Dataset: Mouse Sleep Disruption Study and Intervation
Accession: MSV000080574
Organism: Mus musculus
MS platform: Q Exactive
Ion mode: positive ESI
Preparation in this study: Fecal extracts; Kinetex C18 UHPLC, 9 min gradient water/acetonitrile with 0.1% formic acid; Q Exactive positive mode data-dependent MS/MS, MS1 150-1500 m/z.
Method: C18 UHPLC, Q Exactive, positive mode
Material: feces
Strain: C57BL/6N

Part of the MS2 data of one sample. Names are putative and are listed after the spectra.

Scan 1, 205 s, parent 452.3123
peaks = [(83.0605, 5, "C4H7N2+"), (95.0605, 11, "C5H7N2+"), (110.0714, 74, "C5H8N3+"), (111.0747, 3), (112.0869, 7, "C5H10N3+"), (156.0770, 33, "C6H10N3O2+"), (406.3066, 18, "C23H40N3O3+ (CH2O2 lost)"), (407.3105, 5), (408.3249, 3), (452.3123, 100, "C24H42N3O5+ (precursor)")]
Scan 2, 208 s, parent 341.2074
peaks = [(86.0966, 6, "C5H12N+"), (109.0649, 5, "C7H9O+"), (114.0551, 25, "C5H8NO2+"), (126.0550, 7, "C6H8NO2+"), (182.1177, 100, "C10H16NO2+ (C7H13NO3 lost)"), (183.1212, 10), (295.2012, 5, "C16H27N2O3+ (CH2O2 lost)")]
Scan 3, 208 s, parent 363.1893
peaks = [(57.0704, 3, "C4H9+"), (86.0964, 2), (136.0372, 6, "C5H7NNaO2+"), (149.0236, 2), (204.0998, 6, "C10H15NNaO2+ (C7H13NO3 lost)"), (250.1051, 73, "C11H17NNaO4+ (C6H11NO lost)"), (251.1082, 7), (363.1892, 100, "C17H28N2NaO5+ (precursor)")]
Scan 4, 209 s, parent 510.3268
peaks = [(67.0547, 28, "C5H7+"), (69.0703, 21, "C5H9+"), (70.0656, 86), (71.0860, 31, "C5H11+"), (72.0811, 23), (81.0702, 36, "C6H9+"), (83.0858, 22, "C6H11+"), (84.0808, 18), (85.0287, 24, "C4H5O2+"), (86.0966, 70), (93.0700, 29, "C7H9+"), (95.0857, 25, "C7H11+"), (97.1014, 33, "C7H13+"), (99.0807, 33, "C6H11O+"), (107.0856, 26, "C8H11+"), (109.1014, 26, "C8H13+"), (119.0858, 19, "C9H11+"), (120.0810, 22), (121.1009, 25, "C9H13+"), (125.0961, 45, "C8H13O+"), (127.0393, 30, "C6H7O3+"), (133.1010, 22, "C10H13+"), (135.1170, 22, "C10H15+"), (149.1326, 23, "C11H17+"), (151.1119, 38, "C10H15O+"), (161.1325, 23, "C12H17+"), (173.1173, 28, "C9H17O3+"), (179.1432, 29, "C12H19O+"), (189.1124, 50, "C9H17O4+"), (195.1384, 32, "C12H19O2+"), (213.1492, 20, "C12H21O3+"), (215.1400, 37), (277.2162, 100, "C18H29O2+"), (278.2197, 21), (295.2263, 29), (510.3196, 21)]
Scan 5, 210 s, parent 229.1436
peaks = [(67.0546, 5, "C5H7+ (C7H14O4 lost)"), (69.0703, 4, "C5H9+ (C7H12O4 lost)"), (81.0701, 23, "C6H9+ (C6H12O4 lost)"), (91.0543, 9, "C7H7+ (C5H14O4 lost)"), (93.0699, 4, "C7H9+ (C5H12O4 lost)"), (95.0857, 3, "C7H11+ (C5H10O4 lost)"), (97.0650, 6, "C6H9O+ (C6H12O3 lost)"), (105.0700, 14, "C8H9+ (C4H12O4 lost)"), (107.0856, 7, "C8H11+ (C4H10O4 lost)"), (109.0649, 4, "C7H9O+ (C5H12O3 lost)"), (119.0857, 13, "C9H11+ (C3H10O4 lost)"), (121.1013, 13, "C9H13+ (C3H8O4 lost)"), (123.1169, 19, "C9H15+ (C3H6O4 lost)"), (133.1012, 5, "C10H13+ (C2H8O4 lost)"), (147.1170, 95, "C11H15+ (CH6O4 lost)"), (148.1203, 13), (157.1014, 15, "C12H13+ (H8O4 lost)"), (165.1276, 45, "C11H17O+ (CH2O2 + H2O lost)"), (166.1310, 7), (175.1120, 21, "C12H15O+ (3 H2O lost)"), (193.1225, 8, "C12H17O2+ (2 H2O lost)"), (211.1330, 7), (229.1437, 100, "C12H21O4+ (precursor)")]
Scan 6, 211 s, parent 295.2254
peaks = [(55.0548, 26, "C4H7+"), (67.0546, 56, "C5H7+"), (69.0702, 33, "C5H9+"), (71.0859, 53, "C5H11+"), (79.0544, 34, "C6H7+"), (81.0701, 60, "C6H9+"), (83.0857, 36, "C6H11+"), (93.0700, 69, "C7H9+"), (95.0857, 59, "C7H11+"), (97.0650, 12, "C6H9O+ (C12H22O2 lost)"), (97.1013, 45, "C7H13+ (C11H18O3 lost)"), (99.0807, 57, "C6H11O+ (C12H20O2 lost)"), (105.0700, 26, "C8H9+ (C10H22O3 lost)"), (107.0855, 45, "C8H11+ (C10H20O3 lost)"), (109.1013, 50, "C8H13+ (C10H18O3 lost)"), (111.0806, 14), (119.0857, 23, "C9H11+ (C9H20O3 lost)"), (121.1011, 40, "C9H13+ (C9H18O3 lost)"), (125.0964, 30, "C8H13O+ (C10H18O2 lost)"), (133.1011, 32, "C10H13+ (C8H18O3 lost)"), (135.0803, 11), (135.1170, 32, "C10H15+ (C8H16O3 lost)"), (137.0962, 21, "C9H13O+ (C9H18O2 lost)"), (145.1014, 13, "C11H13+ (C7H18O3 lost)"), (147.1171, 14, "C11H15+ (C7H16O3 lost)"), (149.1329, 25, "C11H17+ (C7H14O3 lost)"), (151.1120, 49, "C10H15O+ (C8H16O2 lost)"), (152.1155, 13), (161.1327, 23, "C12H17+ (C6H14O3 lost)"), (163.1123, 24, "C11H15O+ (C7H16O2 lost)"), (179.1432, 14, "C12H19O+ (C6H12O2 lost)"), (189.1123, 23), (241.1950, 11), (250.1551, 12), (277.2161, 100, "C18H29O2+ (H2O lost)"), (295.2249, 46, "C18H31O3+ (precursor)")]
Scan 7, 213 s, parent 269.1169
peaks = [(55.0549, 4, "C4H7+"), (57.0704, 4, "C4H9+"), (67.0546, 6, "C5H7+"), (69.0702, 6, "C5H9+"), (73.0288, 7, "C3H5O2+ (C14H12O lost)"), (81.0702, 17, "C6H9+ (C11H8O3 lost)"), (83.0855, 4, "C6H11+ (C11H6O3 lost)"), (84.0810, 4), (93.0700, 5, "C7H9+ (C10H8O3 lost)"), (95.0857, 15, "C7H11+ (C10H6O3 lost)"), (97.0650, 5, "C6H9O+ (C11H8O2 lost)"), (105.0702, 4, "C8H9+ (C9H8O3 lost)"), (107.0489, 5, "C7H7O+ (C10H10O2 lost)"), (109.1013, 14), (121.0648, 13, "C8H9O+ (C9H8O2 lost)"), (121.1012, 13, "C9H13+ (C8H4O3 lost)"), (123.0806, 5, "C8H11O+ (C9H6O2 lost)"), (133.0648, 6, "C9H9O+ (C8H8O2 lost)"), (133.1013, 6, "C10H13+ (C7H4O3 lost)"), (135.1174, 6), (136.0624, 7), (137.1330, 6), (145.1015, 4), (147.1165, 12), (159.1172, 5), (175.0756, 100, "C11H11O2+ (C6H6O lost)"), (176.0794, 11), (209.0702, 4), (215.1785, 4), (227.1066, 4), (233.1909, 4), (251.1071, 45, "C17H15O2+ (H2O lost)"), (251.2015, 16), (252.2060, 4), (252.2311, 10), (269.1171, 61, "C17H17O3+ (precursor)")]
Scan 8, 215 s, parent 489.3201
peaks = [(81.0701, 17), (93.0701, 15, "C7H9+"), (95.0857, 30, "C7H11+"), (105.0700, 25, "C8H9+"), (107.0857, 24), (109.1014, 16, "C8H13+"), (119.0856, 39, "C9H11+"), (121.1013, 17, "C9H13+"), (131.0856, 27, "C10H11+"), (133.1012, 37, "C10H13+"), (135.1167, 16, "C10H15+"), (145.1013, 37, "C11H13+"), (147.1170, 21, "C11H15+"), (157.1014, 26, "C12H13+"), (159.1170, 60, "C12H15+"), (161.0964, 12, "C11H13O+"), (161.1327, 100, "C12H17+"), (171.1169, 24, "C13H15+"), (173.1327, 62, "C13H17+"), (175.1483, 22, "C13H19+"), (177.1276, 15, "C12H17O+"), (185.1324, 24, "C14H17+"), (187.1483, 26, "C14H19+"), (189.1273, 20, "C13H17O+"), (189.1641, 12, "C14H21+"), (199.1482, 15, "C15H19+"), (201.1275, 12, "C14H17O+"), (201.1634, 13, "C15H21+"), (205.1225, 16), (215.1431, 11), (217.1593, 12, "C15H21O+"), (229.1591, 13, "C16H21O+"), (407.2935, 12, "C28H39O2+ (CH6O4 lost)"), (425.3077, 14), (435.2905, 11, "C29H39O3+ (3 H2O lost)"), (453.2985, 13, "C29H41O4+ (2 H2O lost)")]
Scan 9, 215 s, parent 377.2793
peaks = [(67.0546, 13, "C5H7+"), (69.0702, 8, "C5H9+"), (70.0654, 8, "C4H8N+"), (72.0811, 60, "C4H10N+"), (79.0545, 8, "C6H7+"), (81.0701, 26, "C6H9+"), (83.0856, 5, "C6H11+"), (85.0651, 3, "C5H9O+"), (86.0964, 5, "C5H12N+"), (91.0543, 6, "C7H7+"), (93.0699, 17, "C7H9+"), (95.0857, 25, "C7H11+"), (97.0648, 9, "C6H9O+"), (105.0700, 7, "C8H9+"), (107.0857, 18, "C8H11+"), (109.1013, 16, "C8H13+"), (119.0856, 9, "C9H11+"), (121.1013, 18, "C9H13+"), (123.1169, 7, "C9H15+"), (131.0861, 6, "C10H11+"), (133.1012, 10, "C10H13+"), (135.1169, 11, "C10H15+"), (145.1013, 5, "C11H13+"), (147.1166, 9, "C11H15+"), (149.1325, 16, "C11H17+"), (159.1166, 7, "C12H15+"), (161.1324, 6, "C12H17+"), (173.1325, 3, "C13H17+"), (253.1583, 6), (277.2152, 5, "C18H29O2+ (C4H8N2O lost)"), (305.2465, 11, "C20H33O2+ (C2H4N2O lost)"), (323.2586, 6, "C20H35O3+ (C2H2N2 lost)"), (342.2421, 10, "C22H32NO2+ (H2O + NH3 lost)"), (359.2680, 13, "C22H35N2O2+ (H2O lost)"), (360.2533, 14, "C22H34NO3+ (NH3 lost)"), (377.2800, 100, "C22H37N2O3+ (precursor)")]
Scan 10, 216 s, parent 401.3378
peaks = [(55.0548, 4, "C4H7+"), (67.0547, 4, "C5H7+"), (69.0702, 3, "C5H9+"), (70.0655, 5, "C4H8N+"), (72.0811, 61, "C4H10N+"), (73.0651, 7, "C4H9O+"), (73.0843, 2), (79.0544, 2), (81.0701, 6, "C6H9+"), (83.0858, 2), (86.0966, 3, "C5H12N+"), (89.1074, 2), (93.0700, 2), (95.0856, 11, "C7H11+"), (98.0601, 5, "C5H8NO+"), (107.0857, 2), (109.1012, 6, "C8H13+"), (119.0854, 2), (121.1013, 3, "C9H13+"), (123.1169, 2), (133.1009, 2), (173.1179, 2), (226.1809, 2), (242.1754, 4, "C13H24NO3+ (C9H21NO lost)"), (259.2024, 2, "C13H27N2O3+ (C9H18O lost)"), (267.2319, 6, "C17H31O2+ (C5H14N2O2 lost)"), (348.2905, 9, "C22H38NO2+ (2 H2O + NH3 lost)"), (349.2922, 3), (365.3170, 10, "C22H41N2O2+ (2 H2O lost)"), (366.2996, 21, "C22H40NO3+ (H2O + NH3 lost)"), (367.3041, 6), (383.3275, 18, "C22H43N2O3+ (H2O lost)"), (384.3101, 7, "C22H42NO4+ (NH3 lost)"), (401.3378, 100, "C22H45N2O4+ (precursor)")]
Scan 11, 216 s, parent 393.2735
peaks = [(57.0704, 7, "C4H9+"), (58.0657, 5, "C3H8N+"), (67.0546, 7, "C5H7+"), (69.0702, 6, "C5H9+"), (70.0655, 100, "C4H8N+"), (71.0689, 5), (71.0859, 10, "C5H11+"), (79.0546, 8, "C6H7+"), (81.0700, 11, "C6H9+"), (86.0966, 7, "C5H12N+"), (87.0918, 38, "C4H11N2+"), (88.0758, 17, "C4H10NO+"), (93.0699, 13, "C7H9+"), (95.0856, 10, "C7H11+"), (97.0651, 5, "C6H9O+"), (105.0698, 5, "C8H9+"), (107.0856, 13, "C8H11+"), (109.1013, 9, "C8H13+"), (119.0855, 6, "C9H11+"), (121.1012, 13, "C9H13+"), (147.0803, 6, "C10H11O+"), (147.1166, 4, "C11H15+"), (149.0235, 41, "C8H5O3+"), (149.1327, 8, "C11H17+"), (150.0269, 26), (169.1004, 6, "C13H13+"), (225.1639, 5), (243.1747, 8, "C17H23O+ (C5H14N2O3 lost)"), (253.1594, 5), (271.1690, 8), (328.2279, 13, "C21H30NO2+ (CH7NO2 lost)"), (357.2539, 30, "C22H33N2O2+ (2 H2O lost)"), (358.2522, 6), (375.2647, 41, "C22H35N2O3+ (H2O lost)"), (376.2688, 13), (393.2755, 34, "C22H37N2O4+ (precursor)")]
Scan 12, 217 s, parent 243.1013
peaks = [(105.0700, 10, "C8H9+ (C7H6O3 lost)"), (107.0492, 63, "C7H7O+ hydroxybenzyl"), (108.0524, 5), (114.0550, 4), (123.0441, 100, "C7H7O2+ (C8H8O lost)"), (124.0476, 8), (133.0649, 97, "C9H9O+ (C6H6O2 lost)"), (134.0682, 10), (137.0599, 3, "C8H9O2+ (C7H6O lost)"), (149.0597, 5, "C9H9O2+ (piece *C1COc2cc(O)ccc2C1)"), (182.1178, 20), (243.1027, 11, "C15H15O3+ (precursor)")]

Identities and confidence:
1 (452.3123): Ion C24H42N3O5+, likely [M+H]+ of C24H41N3O5; structure open. Class: Carboxylic acids and derivatives.
Ranked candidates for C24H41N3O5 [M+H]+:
9% O=C(O)CCCCCCCCCCCCCCCCC(=O)NC(Cc1cnc[nH]1)C(=O)O (in silico)
5% O=C(CCCCCCCC1OC1CCCCCCCCO)NC(Cc1cnc[nH]1)C(=O)O (in silico)
86% other
2 (341.2074): Ion C17H29N2O5+; neutral C17H28N2O5, RDBE 5; structure open.
3 (363.1893): Ion C17H28N2NaO5+, likely [M+Na]+ of C17H28N2O5; structure open. Class: Carboxylic acids and derivatives.
4 (510.3268): Ion formula C24H48NO10+; adduct and structure open.
5 (229.1436): Tentative: FA 12:2;O2 (C12H20O4, [M+H]+). The places of the oxygens and of any double bond are not determined. Compound class: fatty acid.
6 (295.2254): C18H30O3, seen as [M+H]+: FA 18:3;O. (fatty acid) Possibly an in-source product of 4.
7 (269.1169): Best ion formula, uncertain: C17H17O3+.
8 (489.3201): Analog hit: Arjungenin | CC1(C)CCC2(C(=O)O)CCC3(C)C(=CCC4C5(C)CC(O)C(O)C(C)(CO)C5CCC43C)C2C1O | [M+H-H2O]+ | delta +1.9793 | +O -CH2. Ion formula C29H45O6+. Treat the relationship as a lead only.
9 (377.2793): Best ion formula, uncertain: C22H37N2O3+.
10 (401.3378): Ion C22H45N2O4+, likely [M+H]+ of C22H44N2O4; structure open.
11 (393.2735): Ion C22H37N2O4+, likely [M+H]+ of C22H36N2O4; structure open.
12 (243.1013): Putatively Equol (C15H14O3, [M+H]+): c1cc(O)cc2c1CC(c1ccc(O)cc1)CO2. Belongs to Phenylpropanoids and polyketides / Isoflavonoids.
